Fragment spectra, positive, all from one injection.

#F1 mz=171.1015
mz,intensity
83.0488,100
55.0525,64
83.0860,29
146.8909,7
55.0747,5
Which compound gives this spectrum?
Composition C9H15O3+; not identified further. RT = 201 s.
Possible structures for C9H14O3 [M+H]+ (probability): 4-hydroxybut-2-enyl 3-methylbut-2-enoate, CC(C)=CC(=O)OCC=CCO (0.13); 4-hydroxybut-2-enyl 2-methylbut-2-enoate, CC=C(C)C(=O)OCC=CCO (0.12); 3-oxobutyl 2-methylbut-2-enoate, CC=C(C)C(=O)OCCC(C)=O (0.09); 3-oxobutyl 3-methylbut-2-enoate, CC(=O)CCOC(=O)C=C(C)C (0.05); not listed (0.61)

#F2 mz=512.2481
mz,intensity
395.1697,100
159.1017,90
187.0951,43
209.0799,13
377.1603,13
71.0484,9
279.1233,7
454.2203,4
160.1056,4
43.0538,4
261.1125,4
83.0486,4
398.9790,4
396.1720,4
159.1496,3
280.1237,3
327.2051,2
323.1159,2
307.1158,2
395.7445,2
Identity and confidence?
Ion C25H38NO10+, likely [M+NH4]+ of C25H34O10; structure open. Likely class: Benzodioxoles. RT = 187 s.
Possible structures for C25H34O10 [M+NH4]+ (probability): CC=C(C)C(=O)OC(c1cc(OC)c2c(c1)OCO2)C(C)OC(=O)C(C)(O)C(C)OC(=O)CCC (0.14); not listed (0.86)

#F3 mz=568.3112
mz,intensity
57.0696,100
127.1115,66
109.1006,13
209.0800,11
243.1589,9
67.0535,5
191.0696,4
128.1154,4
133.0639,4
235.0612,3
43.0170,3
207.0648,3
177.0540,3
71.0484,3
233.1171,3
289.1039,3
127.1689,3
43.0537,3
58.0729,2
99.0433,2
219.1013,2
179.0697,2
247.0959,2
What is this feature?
Ion C29H46NO10+, likely [M+NH4]+ of C29H42O10; structure open. RT = 268 s.
Possible structures for C29H42O10 [M+NH4]+ (probability): Neohelmanthicin B, CC=C(C)C(=O)OC(c1cc(OC)c2c(c1)OCO2)C(C)OC(=O)C(C)(O)C(C)OC(=O)CCCCCCC (0.35); not listed (0.65)

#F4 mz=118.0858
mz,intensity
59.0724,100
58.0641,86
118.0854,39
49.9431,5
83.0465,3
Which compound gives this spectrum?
Composition C5H12NO2+; not identified further. RT = 282 s

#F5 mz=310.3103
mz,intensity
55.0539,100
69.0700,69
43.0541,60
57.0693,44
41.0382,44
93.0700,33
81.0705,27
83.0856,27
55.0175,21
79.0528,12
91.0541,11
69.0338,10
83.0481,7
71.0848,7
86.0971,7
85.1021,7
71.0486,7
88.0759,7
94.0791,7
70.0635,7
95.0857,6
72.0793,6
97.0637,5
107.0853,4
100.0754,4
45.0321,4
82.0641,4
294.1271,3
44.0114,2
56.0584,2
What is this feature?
Composition C20H40NO+; not identified further. RT = 317 s

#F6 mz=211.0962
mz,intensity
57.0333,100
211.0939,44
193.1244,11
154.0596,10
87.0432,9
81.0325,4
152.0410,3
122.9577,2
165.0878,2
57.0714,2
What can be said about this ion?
Composition C11H15O4+; not identified further. RT = 90 s.
Possible structures for C11H14O4 [M+H]+ (probability): Propiosyringone, CCC(=O)c1cc(OC)c(O)c(OC)c1 (0.20); not listed (0.80)

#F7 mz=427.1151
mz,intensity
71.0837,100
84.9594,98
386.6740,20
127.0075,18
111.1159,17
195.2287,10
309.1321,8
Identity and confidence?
Not annotated. RT = 141 s

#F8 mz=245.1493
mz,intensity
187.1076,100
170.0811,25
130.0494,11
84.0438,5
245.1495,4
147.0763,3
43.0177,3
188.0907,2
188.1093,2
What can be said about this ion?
Ion C11H21N2O4+, likely [M+H]+ of C11H20N2O4; structure open. Likely class: Carboxylic acids and derivatives. RT = 31 s

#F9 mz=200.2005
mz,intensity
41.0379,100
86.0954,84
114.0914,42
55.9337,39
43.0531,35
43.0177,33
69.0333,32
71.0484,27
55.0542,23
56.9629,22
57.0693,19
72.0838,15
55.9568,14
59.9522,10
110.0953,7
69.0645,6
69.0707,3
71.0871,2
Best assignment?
Ion C12H26NO+, likely [M+H]+ of C12H25NO; structure open. RT = 144 s

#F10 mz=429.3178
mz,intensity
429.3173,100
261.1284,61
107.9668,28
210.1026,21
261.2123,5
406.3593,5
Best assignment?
Ion C22H46NaO6+, likely [M+Na]+ of C22H46O6; structure open. Likely class: Organooxygen compounds. RT = 405 s.
Possible structures for C22H46O6 [M+Na]+ (probability): Laureth-5, CCCCCCCCCCCCOCCOCCOCCOCCOCCO (0.21); CCCCCCCCCCC(C)OCCOCCOCCOCCOCCO (0.14); CCCCCCCCC(C)CCOCCOCCOCCOCCOCCO (0.04); not listed (0.61)

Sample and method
Organism or sample type: Thapsia garganica
Preparation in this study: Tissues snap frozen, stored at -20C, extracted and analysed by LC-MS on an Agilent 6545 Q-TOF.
Project: Thapsia Chemical Defense
